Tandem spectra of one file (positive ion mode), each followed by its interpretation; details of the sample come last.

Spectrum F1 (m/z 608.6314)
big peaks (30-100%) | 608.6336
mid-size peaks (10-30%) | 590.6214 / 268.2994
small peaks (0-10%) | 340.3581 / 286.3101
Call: Likely formula C40H81NO2 ([M+H]+, ion C40H82NO2+). Likely class: Fatty Acyls. Observed at 8.9 min.
Fragment ions: m/z 268.2994 C18H38N+ | m/z 286.3101 C18H40NO+ | m/z 340.3581 C22H46NO+ | m/z 590.6214 C40H80NO+ | m/z 608.6336 C40H82NO2+ (precursor)
Ranked candidates for C40H81NO2 [M+H]+: N-[(2S,3R)-3-hydroxyoctadecan-2-yl]docosanamide, CCCCCCCCCCCCCCCCCCCCCC(=O)NC(C)C(O)CCCCCCCCCCCCCCC: 30% | CCCCCCCCCCCCCCCCCCCCCC(=O)NC(CO)CCCCCCCCCCCCCCCC (in silico): 5% | none of these: 65%

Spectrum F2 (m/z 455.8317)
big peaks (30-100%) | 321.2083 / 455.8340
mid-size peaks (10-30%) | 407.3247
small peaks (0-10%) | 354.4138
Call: No annotation. Observed at 8.8 min.

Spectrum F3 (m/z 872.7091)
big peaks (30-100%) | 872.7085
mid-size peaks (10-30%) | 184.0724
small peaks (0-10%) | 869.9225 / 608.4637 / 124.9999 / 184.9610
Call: [M+H]+ of PC 42:1, C50H98NO8P (rule-based lipid annotation). Observed at 8.8 min.
Fragment ions: m/z 124.9999 C2H6O4P+ | m/z 184.0724 C5H15NO4P+ | m/z 608.4637 C32H67NO7P+ | m/z 872.7085 C50H99NO8P+ (precursor)

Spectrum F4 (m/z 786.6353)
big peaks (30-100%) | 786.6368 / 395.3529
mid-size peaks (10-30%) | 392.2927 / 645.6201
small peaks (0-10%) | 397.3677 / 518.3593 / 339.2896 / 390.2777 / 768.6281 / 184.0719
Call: Likely formula C45H88NO7P ([M+H]+, ion C45H89NO7P+). Likely class: Glycerophospholipids. Observed at 8.7 min.
Fragment ions: m/z 184.0719 C5H15NO4P+ | m/z 339.2896 C21H39O3+ | m/z 395.3529 C25H47O3+ | m/z 397.3677 C25H49O3+ | m/z 518.3593 C27H53NO6P+ | m/z 645.6201 C43H81O3+ | m/z 768.6281 C45H87NO6P+ | m/z 786.6368 C45H89NO7P+ (precursor)

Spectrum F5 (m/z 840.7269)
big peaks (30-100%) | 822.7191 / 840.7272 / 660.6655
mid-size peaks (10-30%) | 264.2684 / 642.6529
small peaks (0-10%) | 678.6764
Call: Likely formula C50H97NO8 ([M+H]+, ion C50H98NO8+). Likely class: Sphingolipids. Observed at 8.8 min.
Fragment ions: m/z 264.2684 C18H34N+ | m/z 642.6529 C44H84NO+ | m/z 660.6655 C44H86NO2+ | m/z 678.6764 C44H88NO3+ | m/z 822.7191 C50H96NO7+ | m/z 840.7272 C50H98NO8+ (precursor)

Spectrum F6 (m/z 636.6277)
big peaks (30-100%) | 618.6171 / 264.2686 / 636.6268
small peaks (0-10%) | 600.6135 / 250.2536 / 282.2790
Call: Level 3: Cer 18:1;O2/23:0 | C41H81NO3 | [M+H]+. Double-bond positions are not determined. Observed at 8.7 min.
Fragment ions: m/z 250.2536 C17H32N+ | m/z 264.2686 C18H34N+ | m/z 282.2790 C18H36NO+ | m/z 618.6171 C41H80NO2+ | m/z 636.6268 C41H82NO3+ (precursor)

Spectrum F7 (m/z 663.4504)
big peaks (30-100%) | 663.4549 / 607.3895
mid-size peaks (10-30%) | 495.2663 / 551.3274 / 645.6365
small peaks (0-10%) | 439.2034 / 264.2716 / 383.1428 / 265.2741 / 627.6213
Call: Formula C42H63O4P, ion [M+H]+. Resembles Tris(2,4-di-tert-butylphenyl)phosphate (CC(C)(C)c1ccc(OP(=O)(Oc2ccc(C(C)(C)C)cc2C(C)(C)C)Oc2ccc(C(C)(C)C)cc2C(C)(C)C)c(C(C)(C)C)c1) but not peak for peak; possibly an isomer. Class: Organic phosphoric acids and derivatives. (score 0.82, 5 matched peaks). Observed at 8.7 min.
Fragment ions: m/z 439.2034 C26H32O4P+ | m/z 495.2663 C30H40O4P+ | m/z 551.3274 C34H48O4P+ | m/z 607.3895 C38H56O4P+ | m/z 663.4549 C42H64O4P+ (precursor)

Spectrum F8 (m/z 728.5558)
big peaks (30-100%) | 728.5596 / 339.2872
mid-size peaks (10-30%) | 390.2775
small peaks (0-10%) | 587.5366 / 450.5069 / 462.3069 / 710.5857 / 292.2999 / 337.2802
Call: Likely formula C41H78NO7P ([M+H]+, ion C41H79NO7P+). Likely class: Glycerophospholipids. Observed at 8.7 min.
Fragment ions: m/z 292.2999 C20H38N+ | m/z 339.2872 C21H39O3+ | m/z 587.5366 C39H71O3+ | m/z 728.5596 C41H79NO7P+ (precursor)

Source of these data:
Source: Mus musculus
Time: 24 weeks of age
Strain: C57BL/6
Treatment: high-fat diet
Material: dorsal root ganglia
Project: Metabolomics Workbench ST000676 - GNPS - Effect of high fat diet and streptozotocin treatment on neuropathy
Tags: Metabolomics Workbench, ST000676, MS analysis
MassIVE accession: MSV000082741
